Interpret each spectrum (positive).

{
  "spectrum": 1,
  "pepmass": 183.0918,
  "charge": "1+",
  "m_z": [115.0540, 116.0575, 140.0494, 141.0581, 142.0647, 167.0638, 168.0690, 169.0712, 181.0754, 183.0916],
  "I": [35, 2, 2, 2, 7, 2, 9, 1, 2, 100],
  "ion": ["C9H7+", "", "C10H6N+", "", "C10H8N+", "", "C11H8N2+•", "", "", "precursor"]
}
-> Best structure, with high confidence: Harman, Cc1nccc2c1[nH]c1ccccc12 (C12H10N2, [M+H]+). Retention time: 3.6 min.
Candidates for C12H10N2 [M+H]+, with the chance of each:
  Harman, Cc1nccc2c1[nH]c1ccccc12, p=0.92
  something else, p=0.08

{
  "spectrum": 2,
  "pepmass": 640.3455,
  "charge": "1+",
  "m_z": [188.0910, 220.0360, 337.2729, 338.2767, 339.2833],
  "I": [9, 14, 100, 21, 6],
  "ion": ["C8H14NO4+", "C7H11NO5P+", "C21H37O3+", "", ""]
}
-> Composition C29H55NO12P+; not identified further. Retention time: 6.6 min.

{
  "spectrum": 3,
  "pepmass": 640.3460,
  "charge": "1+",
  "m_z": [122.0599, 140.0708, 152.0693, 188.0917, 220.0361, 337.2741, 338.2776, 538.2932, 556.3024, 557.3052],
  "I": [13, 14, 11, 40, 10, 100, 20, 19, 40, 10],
  "ion": ["C7H8NO+", "C7H10NO2+", "", "C8H14NO4+", "C7H11NO5P+", "C21H37O3+", "", "C28H45NO7P+", "C28H47NO8P+", ""]
}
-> Likely formula C29H54NO12P ([M+H]+, ion C29H55NO12P+). Likely class: Glycerophospholipids. Retention time: 6.7 min.
Candidates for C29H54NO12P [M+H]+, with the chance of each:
  CCCCCC=CCC=CCCCCCCCC(=O)OCC(O)COP(=O)(O)OCCNCC1(O)OCC(O)C(O)C1O, p=0.44
  CCCCCC=CCC=CCCCCCCCC(=O)OC(CO)COP(=O)(O)OCCNCC1(O)OCC(O)C(O)C1O, p=0.27
  Hexosyl LPE 18:2, CCCCCC=CCC=CCCCCCCCC(=O)OC(CO)COP(=O)(O)OCCNC1OC(CO)C(O)C(O)C1O, p=0.06
  something else, p=0.23

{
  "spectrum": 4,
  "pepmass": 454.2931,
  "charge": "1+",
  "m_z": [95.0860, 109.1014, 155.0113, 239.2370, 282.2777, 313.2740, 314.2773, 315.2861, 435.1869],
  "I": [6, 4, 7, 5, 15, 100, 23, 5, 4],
  "ion": ["C7H11+", "C8H13+", "C3H8O5P+", "C16H31O+", "", "C19H37O3+", "", "", ""]
}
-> lysophosphatidylethanolamine; LPE 16:0; C21H44NO7P; [M+H]+. Retention time: 7.0 min.

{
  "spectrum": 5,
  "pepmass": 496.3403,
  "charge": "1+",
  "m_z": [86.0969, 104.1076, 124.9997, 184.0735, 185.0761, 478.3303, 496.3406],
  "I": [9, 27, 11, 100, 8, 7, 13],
  "ion": ["C5H12N+", "C5H14NO+", "C2H6O4P+", "C5H15NO4P+", "", "C24H49NO6P+", "precursor"]
}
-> Lipid: LPC 16:0 (C24H50NO7P, [M+H]+). The spectrum gives chain length, not branching or attachment site. Retention time: 7.1 min.

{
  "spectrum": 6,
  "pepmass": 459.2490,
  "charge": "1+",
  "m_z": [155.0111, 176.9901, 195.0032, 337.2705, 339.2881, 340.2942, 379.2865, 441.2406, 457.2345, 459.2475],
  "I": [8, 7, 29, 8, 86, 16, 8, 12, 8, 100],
  "ion": ["", "", "C3H9NaO6P+", "C19H38NaO3+", "C19H40NaO3+", "", "", "", "", "precursor"]
}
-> Likely formula C21H41O7P ([M+Na]+, ion C21H41NaO7P+). Likely class: Glycerophospholipids. Retention time: 7.6 min.

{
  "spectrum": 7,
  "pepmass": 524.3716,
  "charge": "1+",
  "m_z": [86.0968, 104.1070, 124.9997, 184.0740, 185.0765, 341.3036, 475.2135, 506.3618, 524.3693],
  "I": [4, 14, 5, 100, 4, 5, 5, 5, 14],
  "ion": ["C5H12N+", "C5H14NO+", "C2H6O4P+", "C5H15NO4P+", "", "C21H41O3+", "", "C26H53NO6P+", "precursor"]
}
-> [M+H]+ of LPC 18:0, C26H54NO7P (rule-based lipid annotation). Retention time: 7.7 min.

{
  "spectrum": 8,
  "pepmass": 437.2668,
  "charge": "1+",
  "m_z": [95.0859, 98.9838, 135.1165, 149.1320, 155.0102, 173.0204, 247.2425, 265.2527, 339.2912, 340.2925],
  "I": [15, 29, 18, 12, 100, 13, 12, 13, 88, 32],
  "ion": ["C7H11+", "H4O4P+", "C10H15+", "C11H17+", "C3H8O5P+", "C3H10O6P+", "C18H31+", "C18H33O+", "", ""]
}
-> Likely formula C21H41O7P ([M+H]+, ion C21H42O7P+). Likely class: Glycerophospholipids. Retention time: 7.7 min.

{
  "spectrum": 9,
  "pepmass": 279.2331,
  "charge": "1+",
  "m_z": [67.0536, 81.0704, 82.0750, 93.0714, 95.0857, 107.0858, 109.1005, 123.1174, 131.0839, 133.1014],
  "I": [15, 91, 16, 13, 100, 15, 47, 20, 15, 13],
  "ion": ["C5H7+", "C6H9+", "", "", "C7H11+", "C8H11+", "C8H13+", "C9H15+", "", "C10H13+"]
}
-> Composition C18H31O2+; not identified further. Likely class: Fatty Acyls. Retention time: 8.2 min.

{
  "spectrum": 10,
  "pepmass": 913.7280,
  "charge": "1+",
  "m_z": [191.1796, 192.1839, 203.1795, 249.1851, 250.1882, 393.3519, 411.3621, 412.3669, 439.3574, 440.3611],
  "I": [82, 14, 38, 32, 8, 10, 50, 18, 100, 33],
  "ion": ["C14H23+", "", "C15H23+", "C16H25O2+", "", "C29H45+", "C29H47O+", "", "C30H47O2+", ""]
}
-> Composition C60H97O6+; not identified further. Retention time: 8.4 min.

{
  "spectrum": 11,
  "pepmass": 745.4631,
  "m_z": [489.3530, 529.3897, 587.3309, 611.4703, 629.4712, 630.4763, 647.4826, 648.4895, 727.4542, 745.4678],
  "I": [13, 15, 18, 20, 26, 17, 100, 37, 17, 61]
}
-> Unknown. Retention time: 8.7 min.

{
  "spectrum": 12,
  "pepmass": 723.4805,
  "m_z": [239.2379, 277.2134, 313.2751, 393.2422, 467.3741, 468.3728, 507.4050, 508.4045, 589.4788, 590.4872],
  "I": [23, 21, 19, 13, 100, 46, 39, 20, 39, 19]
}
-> No confident match or formula. Retention time: 8.7 min.

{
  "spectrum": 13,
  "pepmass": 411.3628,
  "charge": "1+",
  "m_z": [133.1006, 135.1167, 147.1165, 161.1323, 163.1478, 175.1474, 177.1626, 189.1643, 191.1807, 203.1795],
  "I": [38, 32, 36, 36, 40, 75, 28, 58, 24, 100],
  "ion": ["C10H13+", "C10H15+", "C11H15+", "C12H17+", "C12H19+", "C13H19+", "", "C14H21+", "", "C15H23+"]
}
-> Composition C29H47O+; not identified further. Likely class: Prenol lipids. Retention time: 8.8 min.
Candidates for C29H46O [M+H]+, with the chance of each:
  CC1(C)CCC2=C(C1)C1=CCC3C4(C)CCC(O)C(C)(C)C4CCC3(C)C1(C)CC2, p=0.19
  something else, p=0.81

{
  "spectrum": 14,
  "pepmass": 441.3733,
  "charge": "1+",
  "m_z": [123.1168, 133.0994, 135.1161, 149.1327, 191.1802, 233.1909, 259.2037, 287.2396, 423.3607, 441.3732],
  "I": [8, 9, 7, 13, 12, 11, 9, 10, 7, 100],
  "ion": ["C9H15+", "", "C10H15+", "C11H17+", "C14H23+", "C16H25O+", "", "", "C30H47O+", "precursor"]
}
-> Composition C30H49O2+; not identified further. Retention time: 9.5 min.

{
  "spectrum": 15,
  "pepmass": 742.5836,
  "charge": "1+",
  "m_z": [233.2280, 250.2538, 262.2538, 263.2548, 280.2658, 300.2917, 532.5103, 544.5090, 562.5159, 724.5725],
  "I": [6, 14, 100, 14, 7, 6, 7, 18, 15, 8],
  "ion": ["", "C17H32N+", "C18H32N+", "", "", "", "C35H66NO2+", "C36H66NO2+", "", "C42H78NO8+"]
}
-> Likely formula C42H79NO9 ([M+H]+, ion C42H80NO9+). Likely class: Sphingolipids. Retention time: 10.4 min.

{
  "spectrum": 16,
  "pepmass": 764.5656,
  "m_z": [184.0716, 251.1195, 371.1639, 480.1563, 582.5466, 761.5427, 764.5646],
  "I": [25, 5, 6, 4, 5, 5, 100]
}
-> Unassigned. Retention time: 10.4 min.

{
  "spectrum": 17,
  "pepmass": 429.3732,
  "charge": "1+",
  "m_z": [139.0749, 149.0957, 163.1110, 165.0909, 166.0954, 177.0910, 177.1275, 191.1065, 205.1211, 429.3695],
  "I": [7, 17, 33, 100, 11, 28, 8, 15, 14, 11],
  "ion": ["C8H11O2+", "C10H13O+", "C11H15O+", "C10H13O2+", "", "C11H13O2+", "C12H17O+", "C12H15O2+", "", "precursor"]
}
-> Composition C29H49O2+; not identified further. Retention time: 10.6 min.
Candidates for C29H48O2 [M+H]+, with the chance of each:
  Cc1c(C)c2c(c(C)c1O)CCC(C)(C=CCC(C)CCCC(C)CCCC(C)C)O2, p=0.26
  something else, p=0.74

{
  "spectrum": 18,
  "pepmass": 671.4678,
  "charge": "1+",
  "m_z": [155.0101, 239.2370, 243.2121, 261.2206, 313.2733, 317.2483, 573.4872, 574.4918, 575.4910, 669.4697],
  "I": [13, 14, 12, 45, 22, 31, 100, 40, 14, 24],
  "ion": ["C3H8O5P+", "C16H31O+", "", "C18H29O+", "C19H37O3+", "C21H33O2+", "C37H65O4+", "", "", ""]
}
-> Likely formula C37H67O8P ([M+H]+, ion C37H68O8P+). Retention time: 10.6 min.

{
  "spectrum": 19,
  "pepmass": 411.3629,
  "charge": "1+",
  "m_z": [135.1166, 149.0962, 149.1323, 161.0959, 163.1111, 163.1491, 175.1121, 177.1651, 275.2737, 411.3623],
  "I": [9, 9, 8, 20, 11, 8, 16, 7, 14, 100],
  "ion": ["C10H15+", "C10H13O+", "C11H17+", "C11H13O+", "C11H15O+", "C12H19+", "C12H15O+", "", "C20H35+", "precursor"]
}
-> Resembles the [M+H]+ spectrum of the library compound (CC(C)CCCC(C)C1CCC2C3=CC=C4CC(=O)CCC4(C)C3CCC21C, m/z 383.3308); the precursor differs by +C2H4. (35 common, 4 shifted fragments) That gives C29H46O ([M+H]+). Retention time: 11.1 min.

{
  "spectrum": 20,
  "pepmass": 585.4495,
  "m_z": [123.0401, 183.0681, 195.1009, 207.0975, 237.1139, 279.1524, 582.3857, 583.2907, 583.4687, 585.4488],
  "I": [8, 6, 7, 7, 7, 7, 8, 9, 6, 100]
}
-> No annotation. Retention time: 11.6 min.

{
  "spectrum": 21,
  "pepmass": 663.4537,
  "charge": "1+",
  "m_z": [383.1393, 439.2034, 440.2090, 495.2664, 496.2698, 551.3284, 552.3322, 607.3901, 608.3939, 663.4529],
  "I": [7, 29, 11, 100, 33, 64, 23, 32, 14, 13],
  "ion": ["C22H24O4P+", "C26H32O4P+", "", "C30H40O4P+", "", "C34H48O4P+", "", "C38H56O4P+", "", "precursor"]
}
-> Neutral formula C42H63O4P ([M+H]+); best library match Tris(2,4-di-tert-butylphenyl)phosphate, SMILES CC(C)(C)c1ccc(OP(=O)(Oc2ccc(C(C)(C)C)cc2C(C)(C)C)Oc2ccc(C(C)(C)C)cc2C(C)(C)C)c(C(C)(C)C)c1. Class: Organic acids and derivatives > Organic phosphoric acids and derivatives. Retention time: 11.9 min.

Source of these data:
Source given for the study: food metagenome
Instrument: maXis
Preparation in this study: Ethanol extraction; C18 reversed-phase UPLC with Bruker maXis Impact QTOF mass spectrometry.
Extract: ethanol
Material: food
Method: C18 RP-UPLC, Bruker maXis Impact QTOF
Dataset: ONR - Human Diet - QTOF
MassIVE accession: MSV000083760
